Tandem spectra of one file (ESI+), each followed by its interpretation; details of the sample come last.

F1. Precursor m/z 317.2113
101.0598 92 (C5H9O2+);
111.0442 100 (C6H7O2+);
121.0650 80 (C8H9O+);
129.0551 55 (C6H9O3+);
131.0862 32 (C10H11+);
173.1326 44 (C13H17+);
181.0862 70 (C10H13O3+);
189.1641 42 (C14H21+);
299.2014 42 (C20H27O2+ loss of H2O);
317.2124 70 (precursor)
Call: Ion formula C20H29O3+; adduct and structure open. tR 234 s.

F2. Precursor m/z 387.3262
69.0703 8 (C5H9+);
81.0704 19 (C6H9+);
95.0860 27 (C7H11+);
109.1013 30 (C8H13+);
123.1178 16 (C9H15+);
133.1015 6 (C10H13+);
147.0810 5 (C10H11O+);
296.2570 5;
369.3133 8;
387.3263 100 (precursor)
Call: Ion formula C26H43O2+; adduct and structure open. tR 402 s.

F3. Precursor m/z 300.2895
57.0704 4;
62.0605 100 (C2H8NO+);
71.0861 4 (C5H11+);
85.1016 3;
95.0857 3;
225.8865 3;
235.8729 3;
235.8958 14;
283.2635 11 (C18H35O2+ loss of NH3);
300.2905 8 (precursor)
Call: Lipid: NAE 16:0 (C18H37NO2, [M+H]+). tR 435 s.

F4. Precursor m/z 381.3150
122.9722 5;
129.8394 4;
143.0859 10 (C11H11+);
146.1503 5;
155.0856 6 (C12H11+);
157.1017 25 (C12H13+);
171.1169 100 (C13H15+);
201.1268 6 (C14H17O+);
309.2801 5;
363.3049 9 (C27H39+ loss of H2O)
Call: Level 4: C27H41O+. tR 431 s.

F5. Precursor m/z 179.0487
58.9956 12 (C2H3S+);
76.0219 100 (C2H6NS+);
86.9901 5 (C3H3OS+ loss of C2H8N2O2);
116.0166 29 (C4H6NOS+ loss of CH5NO2);
137.0461 7;
144.0118 14 (C5H6NO2S+ loss of H2O + NH3);
154.9414 2;
156.9754 6;
162.0222 20 (C5H8NO3S+ loss of NH3);
172.9530 7
Call: Level 3: C5H10N2O3S | [M+H]+ | Cys-gly or isomer | NC(CS)C(O)=NCC(=O)O. Compound class: Organic acids and derivatives > Carboxylic acids and derivatives. tR 21 s.

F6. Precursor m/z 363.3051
69.0703 2 (C5H9+);
157.1014 16 (C12H13+);
195.1170 10 (C15H15+);
197.1324 6 (C15H17+);
209.1333 10 (C16H17+);
211.1478 5 (C16H19+);
223.1480 13 (C17H19+);
250.1713 7 (C19H22+•);
251.1802 4 (C19H23+);
363.3050 100 (precursor)
Call: Ion formula C27H39+; adduct and structure open. tR 474 s.

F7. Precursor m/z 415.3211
57.0704 7 (C4H9+);
69.0702 7 (C5H9+);
71.0859 5 (C5H11+);
81.0701 100 (C6H9+);
95.0856 11 (C7H11+);
109.1012 5 (C8H13+);
119.0854 6 (C9H11+);
379.2999 7 (C27H39O+ loss of 2 H2O);
397.3104 22 (C27H41O2+ loss of H2O);
415.3209 22 (precursor)
Call: Ion formula C27H43O3+; adduct and structure open. tR 469 s.

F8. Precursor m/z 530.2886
57.0340 34 (C3H5O+);
67.0547 21 (C5H7+);
81.0702 11 (C6H9+);
91.0544 21 (C7H7+);
93.0700 8 (C7H9+);
103.0391 100 (C4H7O3+);
105.0700 12 (C8H9+);
119.0857 11 (C9H11+);
203.1792 22 (C15H23+);
389.2690 25 (C24H37O4+)
Call: Ion formula C26H45NO8P+; adduct and structure open. Class: Glycerophospholipids. tR 372 s.

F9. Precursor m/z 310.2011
53.9476 5;
85.0286 100 (C4H5O2+);
108.0447 6 (C6H6NO+);
156.0774 25;
310.2023 29 (precursor)
Call: Ion formula C17H28NO4+; adduct and structure open. Class: Fatty Acyls. tR 233 s.

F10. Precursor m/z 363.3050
157.1015 19 (C12H13+);
183.1169 6 (C14H15+);
195.1172 12 (C15H15+);
209.1328 14 (C16H17+);
211.1481 9 (C16H19+);
223.1489 16 (C17H19+);
250.1714 8 (C19H22+•);
251.1793 7 (C19H23+);
265.1978 2;
363.3051 100 (precursor)
Call: Ion formula C27H39+; adduct and structure open. tR 409 s.

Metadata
Organism or sample type: Mus musculus
Instrument: Q Exactive
Study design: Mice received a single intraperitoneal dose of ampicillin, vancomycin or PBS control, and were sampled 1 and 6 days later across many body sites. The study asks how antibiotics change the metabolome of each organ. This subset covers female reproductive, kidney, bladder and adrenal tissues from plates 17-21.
Sample metadata: sex: female; method: C18 reverse phase, positive ESI, Q Exactive; material: bladder; extract: methanol-water (1:1)
Dataset: ABX 3D Mouse Plates 17-21
Keywords: Antibiotics, mouse models
